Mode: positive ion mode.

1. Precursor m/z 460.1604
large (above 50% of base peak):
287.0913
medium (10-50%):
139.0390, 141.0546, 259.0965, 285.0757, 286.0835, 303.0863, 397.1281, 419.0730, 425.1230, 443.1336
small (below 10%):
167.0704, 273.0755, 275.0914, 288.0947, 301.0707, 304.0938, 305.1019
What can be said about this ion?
Likely formula C23H22O9 ([M+NH4]+, ion C23H26NO9+). Confidence 0.99. Observed at 2022 s.
Peak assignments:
- 139.0390: C7H7O3+
- 141.0546: C7H9O3+
- 167.0704: C9H11O3+
- 259.0965: C15H15O4+
- 273.0755: C15H13O5+
- 275.0914: C15H15O5+
- 285.0757: C16H13O5+
- 286.0835: C16H14O5+•
- 287.0913: C16H15O5+
- 301.0707: C16H13O6+
- 303.0863: C16H15O6+
- 305.1019: C16H17O6+
- 397.1281: C22H21O7+
- 425.1230: C23H21O8+
- 443.1336: C23H23O9+

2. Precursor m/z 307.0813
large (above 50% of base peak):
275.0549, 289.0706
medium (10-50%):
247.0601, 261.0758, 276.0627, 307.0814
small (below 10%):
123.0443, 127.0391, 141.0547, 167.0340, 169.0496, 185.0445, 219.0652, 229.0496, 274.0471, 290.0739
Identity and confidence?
Likely formula C15H14O7 ([M+H]+, ion C15H15O7+). Confidence 0.88. Observed at 2025 s.
Peak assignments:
- 123.0443: C7H7O2+
- 141.0547: C7H9O3+
- 167.0340: C8H7O4+
- 185.0445: C8H9O5+
- 247.0601: C13H11O5+
- 261.0758: C14H13O5+
- 275.0549: C14H11O6+
- 276.0627: C14H12O6+•
- 289.0706: C15H13O6+
- 307.0814: C15H15O7+ precursor

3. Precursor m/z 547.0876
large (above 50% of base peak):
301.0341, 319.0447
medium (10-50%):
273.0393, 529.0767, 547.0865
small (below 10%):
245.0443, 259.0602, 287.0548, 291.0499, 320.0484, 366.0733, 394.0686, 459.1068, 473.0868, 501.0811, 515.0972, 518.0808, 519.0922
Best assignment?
Composition C28H19O12+; not identified further. Confidence 0.95. Observed at 2019 s.
Peak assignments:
- 273.0393: C14H9O6+
- 291.0499: C14H11O7+
- 301.0341: C15H9O7+
- 319.0447: C15H11O8+
- 501.0811: C27H17O10+
- 519.0922: C27H19O11+
- 529.0767: C28H17O11+
- 547.0865: C28H19O12+ precursor

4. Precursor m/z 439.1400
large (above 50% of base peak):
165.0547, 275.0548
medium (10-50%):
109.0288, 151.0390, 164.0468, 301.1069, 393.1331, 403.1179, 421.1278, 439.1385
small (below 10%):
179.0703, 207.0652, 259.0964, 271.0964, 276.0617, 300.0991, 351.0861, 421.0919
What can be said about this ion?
Composition C24H23O8+; not identified further. Confidence 0.99. Observed at 2021 s.
Peak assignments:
- 109.0288: C6H5O2+
- 151.0390: C8H7O3+
- 164.0468: C9H8O3+•
- 165.0547: C9H9O3+
- 179.0703: C10H11O3+
- 207.0652: C11H11O4+
- 259.0964: C15H15O4+
- 271.0964: C16H15O4+
- 275.0548: C14H11O6+
- 301.1069: C17H17O5+
- 351.0861: C20H15O6+
- 393.1331: C23H21O6+
- 403.1179: C24H19O6+
- 421.1278: C24H21O7+
- 439.1385: C24H23O8+ precursor

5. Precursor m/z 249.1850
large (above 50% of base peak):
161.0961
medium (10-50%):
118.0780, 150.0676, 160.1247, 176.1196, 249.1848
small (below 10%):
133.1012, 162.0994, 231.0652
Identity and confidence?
Composition C16H25O2+; not identified further. Confidence 0.98. Observed at 2028 s.
Peak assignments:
- 118.0780: C9H10+•
- 150.0676: C9H10O2+•
- 160.1247: C12H16+•
- 161.0961: C11H13O+
- 176.1196: C12H16O+•
- 249.1848: C16H25O2+ precursor

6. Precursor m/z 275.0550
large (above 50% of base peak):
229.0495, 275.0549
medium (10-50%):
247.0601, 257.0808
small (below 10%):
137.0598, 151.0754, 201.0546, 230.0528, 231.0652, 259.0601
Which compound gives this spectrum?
Composition C14H11O6+; not identified further. Confidence 1.00. Observed at 2021 s.
Peak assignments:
- 201.0546: C12H9O3+
- 229.0495: C13H9O4+
- 247.0601: C13H11O5+
- 275.0549: C14H11O6+ precursor

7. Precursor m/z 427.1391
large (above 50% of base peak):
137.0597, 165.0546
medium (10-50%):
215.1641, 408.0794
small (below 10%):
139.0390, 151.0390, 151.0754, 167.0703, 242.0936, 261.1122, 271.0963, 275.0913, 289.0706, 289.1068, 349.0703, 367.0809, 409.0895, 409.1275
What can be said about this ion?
Likely formula C23H22O8 ([M+H]+, ion C23H23O8+). Confidence 0.79. Observed at 2022 s.
Peak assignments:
- 137.0597: C8H9O2+
- 139.0390: C7H7O3+
- 151.0390: C8H7O3+
- 151.0754: C9H11O2+
- 165.0546: C9H9O3+
- 167.0703: C9H11O3+
- 261.1122: C15H17O4+
- 271.0963: C16H15O4+
- 275.0913: C15H15O5+
- 289.0706: C15H13O6+
- 349.0703: C20H13O6+

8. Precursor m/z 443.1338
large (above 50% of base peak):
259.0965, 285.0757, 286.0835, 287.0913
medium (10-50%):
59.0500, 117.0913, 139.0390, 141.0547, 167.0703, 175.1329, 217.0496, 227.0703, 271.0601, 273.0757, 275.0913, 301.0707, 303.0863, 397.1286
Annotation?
Composition C23H23O9+; not identified further. Confidence 0.98. Observed at 2024 s.
Peak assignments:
- 59.0500: C3H7O+
- 117.0913: C6H13O2+
- 139.0390: C7H7O3+
- 141.0547: C7H9O3+
- 167.0703: C9H11O3+
- 217.0496: C12H9O4+
- 227.0703: C14H11O3+
- 259.0965: C15H15O4+
- 271.0601: C15H11O5+
- 273.0757: C15H13O5+
- 275.0913: C15H15O5+
- 285.0757: C16H13O5+
- 286.0835: C16H14O5+•
- 287.0913: C16H15O5+
- 301.0707: C16H13O6+
- 303.0863: C16H15O6+
- 397.1286: C22H21O7+

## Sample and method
Organism or sample type: Aspergillus nidulans
MS platform: Q Exactive
Preparation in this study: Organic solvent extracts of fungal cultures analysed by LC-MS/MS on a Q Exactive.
Run details: genotype: rpdA knockdown; strain: FGSC A4; extract: organic solvent extract
Project: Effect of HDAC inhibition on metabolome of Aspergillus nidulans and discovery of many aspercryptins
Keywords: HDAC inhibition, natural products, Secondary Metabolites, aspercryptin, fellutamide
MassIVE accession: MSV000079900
